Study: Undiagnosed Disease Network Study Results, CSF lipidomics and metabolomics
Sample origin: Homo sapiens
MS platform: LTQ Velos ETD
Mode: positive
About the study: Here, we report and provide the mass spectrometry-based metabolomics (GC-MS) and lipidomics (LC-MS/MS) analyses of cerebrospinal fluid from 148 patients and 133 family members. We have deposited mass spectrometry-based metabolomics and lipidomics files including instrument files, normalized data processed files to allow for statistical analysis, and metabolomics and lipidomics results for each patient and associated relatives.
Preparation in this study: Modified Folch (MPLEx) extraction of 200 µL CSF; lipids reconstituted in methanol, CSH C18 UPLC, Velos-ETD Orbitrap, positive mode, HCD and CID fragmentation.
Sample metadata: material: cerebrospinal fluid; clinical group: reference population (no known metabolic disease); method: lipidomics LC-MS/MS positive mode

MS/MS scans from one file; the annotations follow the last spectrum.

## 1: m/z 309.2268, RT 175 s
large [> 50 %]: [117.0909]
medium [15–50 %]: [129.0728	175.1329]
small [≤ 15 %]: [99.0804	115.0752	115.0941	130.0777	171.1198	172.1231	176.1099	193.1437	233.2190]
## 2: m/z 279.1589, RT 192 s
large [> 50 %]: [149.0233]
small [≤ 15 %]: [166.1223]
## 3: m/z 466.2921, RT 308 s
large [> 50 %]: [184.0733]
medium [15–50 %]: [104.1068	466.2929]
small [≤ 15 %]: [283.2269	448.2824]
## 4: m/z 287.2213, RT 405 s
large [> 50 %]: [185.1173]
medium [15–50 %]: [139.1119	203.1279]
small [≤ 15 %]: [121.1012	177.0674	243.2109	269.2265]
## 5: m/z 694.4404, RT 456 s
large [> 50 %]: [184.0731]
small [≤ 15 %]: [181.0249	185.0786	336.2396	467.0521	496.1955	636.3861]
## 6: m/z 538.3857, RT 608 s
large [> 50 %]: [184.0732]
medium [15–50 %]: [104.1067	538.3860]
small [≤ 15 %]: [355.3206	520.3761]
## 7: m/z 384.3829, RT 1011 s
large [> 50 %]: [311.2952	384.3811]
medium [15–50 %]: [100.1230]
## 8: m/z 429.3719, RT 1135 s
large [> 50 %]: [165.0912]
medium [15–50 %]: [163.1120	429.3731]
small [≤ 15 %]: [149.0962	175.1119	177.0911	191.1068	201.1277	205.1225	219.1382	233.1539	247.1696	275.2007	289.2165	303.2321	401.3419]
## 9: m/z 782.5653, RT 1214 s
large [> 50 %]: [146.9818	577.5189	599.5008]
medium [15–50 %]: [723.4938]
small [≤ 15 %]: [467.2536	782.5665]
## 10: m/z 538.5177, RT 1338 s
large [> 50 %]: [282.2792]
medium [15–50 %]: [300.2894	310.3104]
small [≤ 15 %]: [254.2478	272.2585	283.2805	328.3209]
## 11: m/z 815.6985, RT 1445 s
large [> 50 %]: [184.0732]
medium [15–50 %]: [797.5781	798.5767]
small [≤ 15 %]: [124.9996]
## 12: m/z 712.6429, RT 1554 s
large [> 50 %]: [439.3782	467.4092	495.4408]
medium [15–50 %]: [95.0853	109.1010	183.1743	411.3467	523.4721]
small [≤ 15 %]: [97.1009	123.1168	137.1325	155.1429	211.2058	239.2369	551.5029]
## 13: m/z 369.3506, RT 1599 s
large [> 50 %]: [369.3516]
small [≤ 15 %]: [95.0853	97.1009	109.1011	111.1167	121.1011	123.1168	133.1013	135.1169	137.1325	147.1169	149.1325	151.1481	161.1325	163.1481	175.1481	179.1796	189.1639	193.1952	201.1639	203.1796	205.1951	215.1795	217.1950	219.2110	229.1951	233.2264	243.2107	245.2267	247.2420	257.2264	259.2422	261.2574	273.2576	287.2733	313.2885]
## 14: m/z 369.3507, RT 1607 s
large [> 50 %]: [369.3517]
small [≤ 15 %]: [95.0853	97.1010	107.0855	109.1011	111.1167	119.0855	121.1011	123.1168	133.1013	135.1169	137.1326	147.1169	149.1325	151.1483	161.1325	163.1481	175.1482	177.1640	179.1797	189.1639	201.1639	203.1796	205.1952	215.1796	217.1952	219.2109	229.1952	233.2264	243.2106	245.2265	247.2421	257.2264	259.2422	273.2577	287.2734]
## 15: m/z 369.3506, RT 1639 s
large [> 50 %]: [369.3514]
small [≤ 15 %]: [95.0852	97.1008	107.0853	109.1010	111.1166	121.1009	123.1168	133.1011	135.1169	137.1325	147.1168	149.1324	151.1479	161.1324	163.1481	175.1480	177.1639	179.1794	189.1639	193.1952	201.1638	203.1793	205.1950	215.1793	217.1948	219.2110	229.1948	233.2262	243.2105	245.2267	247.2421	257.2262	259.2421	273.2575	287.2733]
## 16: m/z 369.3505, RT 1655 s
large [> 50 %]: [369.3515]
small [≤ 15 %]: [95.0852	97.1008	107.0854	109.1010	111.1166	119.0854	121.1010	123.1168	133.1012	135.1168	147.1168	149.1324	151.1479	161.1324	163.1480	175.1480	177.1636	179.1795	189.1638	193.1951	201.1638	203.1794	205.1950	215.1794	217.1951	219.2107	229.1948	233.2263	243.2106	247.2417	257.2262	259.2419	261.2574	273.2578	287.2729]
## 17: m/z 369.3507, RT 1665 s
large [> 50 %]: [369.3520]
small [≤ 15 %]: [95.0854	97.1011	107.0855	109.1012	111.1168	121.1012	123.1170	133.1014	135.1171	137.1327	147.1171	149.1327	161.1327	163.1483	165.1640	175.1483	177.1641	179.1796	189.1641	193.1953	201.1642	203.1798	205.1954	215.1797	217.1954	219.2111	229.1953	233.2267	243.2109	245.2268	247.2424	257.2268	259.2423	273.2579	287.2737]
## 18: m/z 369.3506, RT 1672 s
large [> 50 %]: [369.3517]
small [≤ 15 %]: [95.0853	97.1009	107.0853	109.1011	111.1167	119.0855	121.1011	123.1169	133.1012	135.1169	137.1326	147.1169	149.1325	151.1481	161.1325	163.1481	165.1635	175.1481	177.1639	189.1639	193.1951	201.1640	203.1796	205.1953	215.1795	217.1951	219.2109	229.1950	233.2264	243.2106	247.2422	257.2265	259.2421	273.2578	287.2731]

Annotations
1 (309.2268): C15H33O6+; most likely C15H32O6 as [M+H]+. No structure assigned. Likely class: Organooxygen compounds. Confidence 0.91.
Fragment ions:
- 175.1329 C9H19O3+ (C6H14O3 lost)
- 117.0909 C6H13O2+ (C9H20O4 lost)
- 99.0804 C6H11O+
Ranked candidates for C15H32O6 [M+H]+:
- 8% PPG (5), CC(O)COC(C)COC(C)COC(C)COC(C)CO
- 7% OCCCOCCCOCCCOCCCOCCCO
- 85% something else
2 (279.1589): C16H23O4+; most likely C16H22O4 as [M+H]+. No structure assigned. Likely class: Benzene and substituted derivatives. Confidence 0.93.
Fragment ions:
- 149.0233 C8H5O3+ (C8H18O lost)
Ranked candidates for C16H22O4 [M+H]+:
- 30% Diisobutyl phthalate, CC(C)COC(=O)c1ccccc1C(=O)OCC(C)C
- 6% Dibutyl phthalate, CCCCOC(=O)c1ccccc1C(=O)OCCCC
- 3% MEHP, CCCCC(CC)COC(=O)c1ccccc1C(=O)O
- 3% Octyl hydrogen phthalate, CCCCCCCCOC(=O)c1ccccc1C(=O)O
- 58% something else
3 (466.2921): [M+H]+ of LPC 14:1, C22H44NO7P (rule-based lipid annotation). Double-bond position and branching are not determined.
Fragment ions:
- 466.2929 precursor
- 448.2824 C22H43NO6P+ (H2O lost)
- 283.2269 C17H31O3+ (C5H14NO4P lost)
- 184.0733 C5H15NO4P+
- 104.1068 C5H14NO+
4 (287.2213): C16H31O4+; most likely C16H30O4 as [M+H]+. No structure assigned. Likely class: Fatty Acyls.
Fragment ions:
- 203.1279 C10H19O4+ (C6H12 lost)
- 185.1173 C10H17O3+ (C6H14O lost)
- 139.1119 C9H15O+ (C7H16O3 lost)
- 121.1012 C9H13+ (C7H18O4 lost)
Ranked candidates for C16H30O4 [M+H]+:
- 24% Diisopropyl sebacate, CC(C)OC(=O)CCCCCCCCC(=O)OC(C)C
- 76% something else
5 (694.4404): PC 30:6, C38H64NO8P, [M+H]+; phosphatidylcholine by its class-specific fragments.
Fragment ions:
- 184.0731 C5H15NO4P+
6 (538.3857): Level 3: LPC 19:0 | C27H56NO7P | [M+H]+.
Fragment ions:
- 538.3860 precursor
- 520.3761 C27H55NO6P+ (H2O lost)
- 184.0732 C5H15NO4P+
- 104.1067 C5H14NO+
7 (384.3829): Ion formula C24H50NO2+; adduct and structure open. Likely class: Fatty Acyls.
Fragment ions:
- 384.3811 precursor
- 311.2952 C20H39O2+ (C4H11N lost)
8 (429.3719): Ion formula C29H49O2+; adduct and structure open. Likely class: Prenol lipids.
Fragment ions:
- 429.3731 precursor
- 401.3419 C27H45O2+ (C2H4 lost)
- 233.1539 C15H21O2+ (C14H28 lost)
- 219.1382 C14H19O2+
- 205.1225 C13H17O2+
- 191.1068 C12H15O2+
- 177.0911 C11H13O2+
- 175.1119 C12H15O+
- 165.0912 C10H13O2+
- 163.1120 C11H15O+
- 149.0962 C10H13O+
Ranked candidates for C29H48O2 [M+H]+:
- 27% Cc1c(C)c2c(c(C)c1O)C=CC(C)(CCCC(C)CCCC(C)CCCC(C)C)O2
- 4% C=C(C)C(CCC(C)CCCC(C)C)CCC1(C)CCc2c(C)c(O)c(C)c(C)c2O1
- 69% something else
9 (782.5653): Lipid PC 34:1 (C42H82NO8P, [M+Na]+); chains and positions are not fixed.
Fragment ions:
- 782.5665 precursor
- 723.4938 C39H73NaO8P+ (C3H9N lost)
- 467.2536 C23H41NaO6P+
- 146.9818 C2H5NaO4P+
10 (538.5177): C34H68NO3+; most likely C34H67NO3 as [M+H]+. No structure assigned. Likely class: Fatty Acyls.
Fragment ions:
- 328.3209 C20H42NO2+
- 310.3104 C20H40NO+
- 300.2894 C18H38NO2+
- 282.2792 C18H36NO+
- 254.2478 C16H32NO+
Ranked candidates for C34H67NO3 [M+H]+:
- 25% 2-(hexadecanoylamino)ethyl hexadecanoate, CCCCCCCCCCCCCCCC(=O)NCCOC(=O)CCCCCCCCCCCCCCC
- 6% N-hexadecanoyl-N-(2-hydroxyethyl)hexadecanamide, CCCCCCCCCCCCCCCC(=O)N(CCO)C(=O)CCCCCCCCCCCCCCC
- 69% something else
11 (815.6985): Lipid: SM 42:1;O2 (C47H95N2O6P, [M+H]+).
Fragment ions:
- 184.0732 C5H15NO4P+
12 (712.6429): triacylglycerol; TG 40:0; C43H82O6; [M+NH4]+.
Fragment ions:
- 551.5029 C35H67O4+ (C8H19NO2 lost)
- 523.4721 C33H63O4+ (C10H23NO2 lost)
- 495.4408 C31H59O4+
- 467.4092 C29H55O4+
- 439.3782 C27H51O4+
- 411.3467 C25H47O4+
- 239.2369 C16H31O+
- 211.2058 C14H27O+
- 183.1743 C12H23O+
- 123.1168 C9H15+
- 109.1010 C8H13+
- 97.1009 C7H13+
- 95.0853 C7H11+
13 (369.3506): Ion formula C27H45+; adduct and structure open. Likely class: Steroids and steroid derivatives. Confidence 1.00.
Fragment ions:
- 369.3516 precursor
- 313.2885 C23H37+ (C4H8 lost)
- 287.2733 C21H35+ (C6H10 lost)
- 273.2576 C20H33+ (C7H12 lost)
- 261.2574 C19H33+ (C8H12 lost)
- 259.2422 C19H31+ (C8H14 lost)
- 257.2264 C19H29+ (C8H16 lost)
- 247.2420 C18H31+ (C9H14 lost)
- 245.2267 C18H29+ (C9H16 lost)
- 243.2107 C18H27+ (C9H18 lost)
- 233.2264 C17H29+ (C10H16 lost)
- 229.1951 C17H25+ (C10H20 lost)
- 219.2110 C16H27+ (C11H18 lost)
- 217.1950 C16H25+ (C11H20 lost)
- 215.1795 C16H23+ (C11H22 lost)
- 205.1951 C15H25+ (C12H20 lost)
- 203.1796 C15H23+ (C12H22 lost)
- 201.1639 C15H21+ (C12H24 lost)
- 193.1952 C14H25+ (C13H20 lost)
- 189.1639 C14H21+ (C13H24 lost)
- 179.1796 C13H23+ (C14H22 lost)
- 175.1481 C13H19+ (C14H26 lost)
- 163.1481 C12H19+
- 161.1325 C12H17+
- 151.1481 C11H19+
- 149.1325 C11H17+
- 147.1169 C11H15+
- 137.1325 C10H17+
- 135.1169 C10H15+
- 133.1013 C10H13+
- 123.1168 C9H15+
- 121.1011 C9H13+
- 111.1167 C8H15+
- 109.1011 C8H13+
- 97.1009 C7H13+
- 95.0853 C7H11+
14 (369.3507): Ion formula C27H45+; adduct and structure open. Likely class: Steroids and steroid derivatives. Confidence 1.00.
Fragment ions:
- 369.3517 precursor
- 287.2734 C21H35+ (C6H10 lost)
- 273.2577 C20H33+ (C7H12 lost)
- 259.2422 C19H31+ (C8H14 lost)
- 257.2264 C19H29+ (C8H16 lost)
- 247.2421 C18H31+ (C9H14 lost)
- 245.2265 C18H29+ (C9H16 lost)
- 243.2106 C18H27+ (C9H18 lost)
- 233.2264 C17H29+ (C10H16 lost)
- 229.1952 C17H25+ (C10H20 lost)
- 219.2109 C16H27+ (C11H18 lost)
- 217.1952 C16H25+ (C11H20 lost)
- 215.1796 C16H23+ (C11H22 lost)
- 205.1952 C15H25+ (C12H20 lost)
- 203.1796 C15H23+ (C12H22 lost)
- 201.1639 C15H21+ (C12H24 lost)
- 189.1639 C14H21+ (C13H24 lost)
- 179.1797 C13H23+ (C14H22 lost)
- 177.1640 C13H21+ (C14H24 lost)
- 175.1482 C13H19+ (C14H26 lost)
- 163.1481 C12H19+
- 161.1325 C12H17+
- 151.1483 C11H19+
- 149.1325 C11H17+
- 147.1169 C11H15+
- 137.1326 C10H17+
- 135.1169 C10H15+
- 133.1013 C10H13+
- 123.1168 C9H15+
- 121.1011 C9H13+
- 119.0855 C9H11+
- 111.1167 C8H15+
- 109.1011 C8H13+
- 107.0855 C8H11+
- 97.1010 C7H13+
- 95.0853 C7H11+
15 (369.3506): Ion formula C27H45+; adduct and structure open. Likely class: Steroids and steroid derivatives. Confidence 1.00.
Fragment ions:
- 369.3514 precursor
- 287.2733 C21H35+ (C6H10 lost)
- 273.2575 C20H33+ (C7H12 lost)
- 259.2421 C19H31+ (C8H14 lost)
- 257.2262 C19H29+ (C8H16 lost)
- 247.2421 C18H31+ (C9H14 lost)
- 245.2267 C18H29+ (C9H16 lost)
- 243.2105 C18H27+ (C9H18 lost)
- 233.2262 C17H29+ (C10H16 lost)
- 229.1948 C17H25+ (C10H20 lost)
- 219.2110 C16H27+ (C11H18 lost)
- 217.1948 C16H25+ (C11H20 lost)
- 215.1793 C16H23+ (C11H22 lost)
- 205.1950 C15H25+ (C12H20 lost)
- 203.1793 C15H23+ (C12H22 lost)
- 201.1638 C15H21+ (C12H24 lost)
- 193.1952 C14H25+ (C13H20 lost)
- 189.1639 C14H21+ (C13H24 lost)
- 179.1794 C13H23+ (C14H22 lost)
- 177.1639 C13H21+ (C14H24 lost)
- 175.1480 C13H19+ (C14H26 lost)
- 163.1481 C12H19+
- 161.1324 C12H17+
- 151.1479 C11H19+
- 149.1324 C11H17+
- 147.1168 C11H15+
- 137.1325 C10H17+
- 135.1169 C10H15+
- 133.1011 C10H13+
- 123.1168 C9H15+
- 121.1009 C9H13+
- 111.1166 C8H15+
- 109.1010 C8H13+
- 107.0853 C8H11+
- 97.1008 C7H13+
- 95.0852 C7H11+
16 (369.3505): Ion formula C27H45+; adduct and structure open. Likely class: Steroids and steroid derivatives.
Fragment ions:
- 369.3515 precursor
- 287.2729 C21H35+ (C6H10 lost)
- 273.2578 C20H33+ (C7H12 lost)
- 261.2574 C19H33+ (C8H12 lost)
- 259.2419 C19H31+ (C8H14 lost)
- 257.2262 C19H29+ (C8H16 lost)
- 247.2417 C18H31+ (C9H14 lost)
- 243.2106 C18H27+ (C9H18 lost)
- 233.2263 C17H29+ (C10H16 lost)
- 229.1948 C17H25+ (C10H20 lost)
- 219.2107 C16H27+ (C11H18 lost)
- 217.1951 C16H25+ (C11H20 lost)
- 215.1794 C16H23+ (C11H22 lost)
- 205.1950 C15H25+ (C12H20 lost)
- 203.1794 C15H23+ (C12H22 lost)
- 201.1638 C15H21+ (C12H24 lost)
- 193.1951 C14H25+ (C13H20 lost)
- 189.1638 C14H21+ (C13H24 lost)
- 179.1795 C13H23+ (C14H22 lost)
- 177.1636 C13H21+ (C14H24 lost)
- 175.1480 C13H19+ (C14H26 lost)
- 163.1480 C12H19+
- 161.1324 C12H17+
- 151.1479 C11H19+
- 149.1324 C11H17+
- 147.1168 C11H15+
- 135.1168 C10H15+
- 133.1012 C10H13+
- 123.1168 C9H15+
- 121.1010 C9H13+
- 119.0854 C9H11+
- 111.1166 C8H15+
- 109.1010 C8H13+
- 107.0854 C8H11+
- 97.1008 C7H13+
- 95.0852 C7H11+
17 (369.3507): Ion formula C27H45+; adduct and structure open. Likely class: Steroids and steroid derivatives. Confidence 1.00.
Fragment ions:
- 369.3520 precursor
- 287.2737 C21H35+ (C6H10 lost)
- 273.2579 C20H33+ (C7H12 lost)
- 259.2423 C19H31+ (C8H14 lost)
- 257.2268 C19H29+ (C8H16 lost)
- 247.2424 C18H31+ (C9H14 lost)
- 245.2268 C18H29+ (C9H16 lost)
- 243.2109 C18H27+ (C9H18 lost)
- 233.2267 C17H29+ (C10H16 lost)
- 229.1953 C17H25+ (C10H20 lost)
- 219.2111 C16H27+ (C11H18 lost)
- 217.1954 C16H25+ (C11H20 lost)
- 215.1797 C16H23+ (C11H22 lost)
- 205.1954 C15H25+ (C12H20 lost)
- 203.1798 C15H23+ (C12H22 lost)
- 201.1642 C15H21+ (C12H24 lost)
- 193.1953 C14H25+ (C13H20 lost)
- 189.1641 C14H21+ (C13H24 lost)
- 179.1796 C13H23+ (C14H22 lost)
- 177.1641 C13H21+ (C14H24 lost)
- 175.1483 C13H19+ (C14H26 lost)
- 165.1640 C12H21+
- 163.1483 C12H19+
- 161.1327 C12H17+
- 149.1327 C11H17+
- 147.1171 C11H15+
- 137.1327 C10H17+
- 135.1171 C10H15+
- 133.1014 C10H13+
- 123.1170 C9H15+
- 121.1012 C9H13+
- 111.1168 C8H15+
- 109.1012 C8H13+
- 107.0855 C8H11+
- 97.1011 C7H13+
- 95.0854 C7H11+
18 (369.3506): Ion formula C27H45+; adduct and structure open. Likely class: Steroids and steroid derivatives. Confidence 1.00.
Fragment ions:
- 369.3517 precursor
- 287.2731 C21H35+ (C6H10 lost)
- 273.2578 C20H33+ (C7H12 lost)
- 259.2421 C19H31+ (C8H14 lost)
- 257.2265 C19H29+ (C8H16 lost)
- 247.2422 C18H31+ (C9H14 lost)
- 243.2106 C18H27+ (C9H18 lost)
- 233.2264 C17H29+ (C10H16 lost)
- 229.1950 C17H25+ (C10H20 lost)
- 219.2109 C16H27+ (C11H18 lost)
- 217.1951 C16H25+ (C11H20 lost)
- 215.1795 C16H23+ (C11H22 lost)
- 205.1953 C15H25+ (C12H20 lost)
- 203.1796 C15H23+ (C12H22 lost)
- 201.1640 C15H21+ (C12H24 lost)
- 193.1951 C14H25+ (C13H20 lost)
- 189.1639 C14H21+ (C13H24 lost)
- 177.1639 C13H21+ (C14H24 lost)
- 175.1481 C13H19+ (C14H26 lost)
- 165.1635 C12H21+
- 163.1481 C12H19+
- 161.1325 C12H17+
- 151.1481 C11H19+
- 149.1325 C11H17+
- 147.1169 C11H15+
- 137.1326 C10H17+
- 135.1169 C10H15+
- 133.1012 C10H13+
- 123.1169 C9H15+
- 121.1011 C9H13+
- 119.0855 C9H11+
- 111.1167 C8H15+
- 109.1011 C8H13+
- 107.0853 C8H11+
- 97.1009 C7H13+
- 95.0853 C7H11+
